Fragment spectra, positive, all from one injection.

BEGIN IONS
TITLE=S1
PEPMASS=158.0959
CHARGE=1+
143.072 100 C10H9N+•
158.098 19 precursor
142.065 17 C10H8N+ loss of CH4
117.060 16
144.075 16
115.053 13 C9H7+ loss of C2H5N
130.066 13 C9H8N+ loss of C2H4
116.060 11
156.080 10
128.050 6 C9H6N+ loss of C2H6
118.066 5
91.052 5
141.068 5
END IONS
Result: Composition C11H12N+; not identified further. May be an in-source fragment. Estimated probability 0.98. RT = 2.8 min

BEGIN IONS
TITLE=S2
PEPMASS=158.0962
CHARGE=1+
143.073 100 C10H9N+•
142.065 14 C10H8N+ loss of CH4
158.096 13 precursor
115.054 12 C9H7+ loss of C2H5N
144.076 10
117.058 9
116.062 6
130.064 6 C9H8N+ loss of C2H4
128.050 4 C9H6N+ loss of C2H6
156.082 4
END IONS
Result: Composition C11H12N+; not identified further. May be an in-source fragment. Estimated probability 1.00. RT = 3.1 min

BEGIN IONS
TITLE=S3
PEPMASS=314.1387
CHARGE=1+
177.054 100 C10H9O3+ feruloyl acylium
145.028 96 C9H5O2+
121.065 65 C8H9O+ (piece *CCc1ccc(O)cc1)
117.033 26 C8H5O+
149.058 21
146.030 15
91.054 11 C7H7+ benzyl/tropylium
103.054 10 C8H7+
178.057 9
162.033 7
122.069 5
118.037 5
314.134 5
END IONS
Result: Neutral formula C18H19NO4 ([M+H]+); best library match feruloyltyramine, SMILES C(CNC(=O)C=Cc1ccc(O)c(OC)c1)c1ccc(O)cc1. Compound class: Benzenoids > Phenols. RT = 4.3 min

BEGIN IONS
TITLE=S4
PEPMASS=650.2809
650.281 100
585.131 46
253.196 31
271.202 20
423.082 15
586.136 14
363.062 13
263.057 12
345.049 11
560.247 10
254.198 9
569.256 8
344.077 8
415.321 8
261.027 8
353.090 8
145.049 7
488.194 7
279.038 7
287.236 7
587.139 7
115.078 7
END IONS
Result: Not annotated. RT = 4.4 min

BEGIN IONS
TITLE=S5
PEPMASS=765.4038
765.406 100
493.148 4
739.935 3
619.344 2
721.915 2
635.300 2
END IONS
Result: Unassigned. RT = 6.6 min

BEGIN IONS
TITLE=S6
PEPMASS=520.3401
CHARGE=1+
184.073 100 C5H15NO4P+
104.107 24 C5H14NO+
520.337 13 precursor
124.999 6 C2H6O4P+
185.074 6
337.276 5
502.328 4 C26H49NO6P+ loss of H2O
86.097 3
258.108 3
166.064 3
END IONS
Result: Level 3: LPC 18:2 | C26H50NO7P | [M+H]+. RT = 6.8 min

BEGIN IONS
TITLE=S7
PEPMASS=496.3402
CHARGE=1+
184.073 100 C5H15NO4P+
104.107 23 C5H14NO+
496.342 16 precursor
124.999 8 C2H6O4P+
478.332 5
86.098 5
313.274 4 C19H37O3+
185.075 4
END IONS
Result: [M+H]+ of LPC 16:0, C24H50NO7P (rule-based lipid annotation). RT = 7.0 min

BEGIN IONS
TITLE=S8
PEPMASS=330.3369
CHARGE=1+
330.337 100 precursor
312.326 12 C20H42NO+ loss of H2O
88.076 4
106.086 4
313.331 3
286.311 3 C18H40NO+ loss of C2H4O
70.067 1
END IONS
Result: Composition C20H44NO2+; not identified further. Likely class: Fatty Acyls. Estimated probability 1.00. RT = 7.1 min

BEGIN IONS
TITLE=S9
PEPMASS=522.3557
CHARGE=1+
184.073 100 C5H15NO4P+
104.107 24 C5H14NO+
522.355 19 precursor
125.000 9 C2H6O4P+
185.076 7
339.288 5 C21H39O3+
86.099 4
504.350 4
END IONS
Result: Level 3: LPC 18:1 | C26H52NO7P | [M+H]+. RT = 7.2 min

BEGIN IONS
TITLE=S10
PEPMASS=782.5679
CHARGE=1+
184.073 100
782.567 28 precursor
146.981 23 C2H5NaO4P+
723.493 14 C39H73NaO8P+ loss of C3H9N
599.503 13 C39H67O4+
577.518 10 C37H69O4+
724.497 8
600.501 5
185.075 4
END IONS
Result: Composition C42H82NNaO8P+; not identified further. Likely class: Glycerophospholipids. Estimated probability 0.97. RT = 8.7 min

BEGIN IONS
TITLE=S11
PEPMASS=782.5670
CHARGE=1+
184.073 100
146.981 25 C2H5NaO4P+
782.566 24 precursor
723.495 18 C39H73NaO8P+ loss of C3H9N
599.500 14 C37H68NaO4+
724.494 8
577.522 7
600.501 5
578.523 4
END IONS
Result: Composition C42H82NNaO8P+; not identified further. Likely class: Glycerophospholipids. Estimated probability 0.97. RT = 8.7 min

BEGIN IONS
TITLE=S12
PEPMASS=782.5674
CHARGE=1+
184.073 100
146.981 25 C2H5NaO4P+
782.568 23 precursor
599.500 16
723.492 15 C39H73NaO8P+ loss of C3H9N
577.519 9 C37H69O4+
724.495 6
600.505 5
185.075 4
578.521 3
END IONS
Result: Composition C42H82NNaO8P+; not identified further. Likely class: Glycerophospholipids. Estimated probability 0.97. RT = 8.8 min

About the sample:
Source given for the study: food metagenome
Instrument: maXis
Extract: ethanol-water
Material: food
Method: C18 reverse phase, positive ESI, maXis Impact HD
Dataset: GFOP - Food - Plate1-26;28
Keywords: Food, Global FoodOmics, GFOP, Beverage
Repository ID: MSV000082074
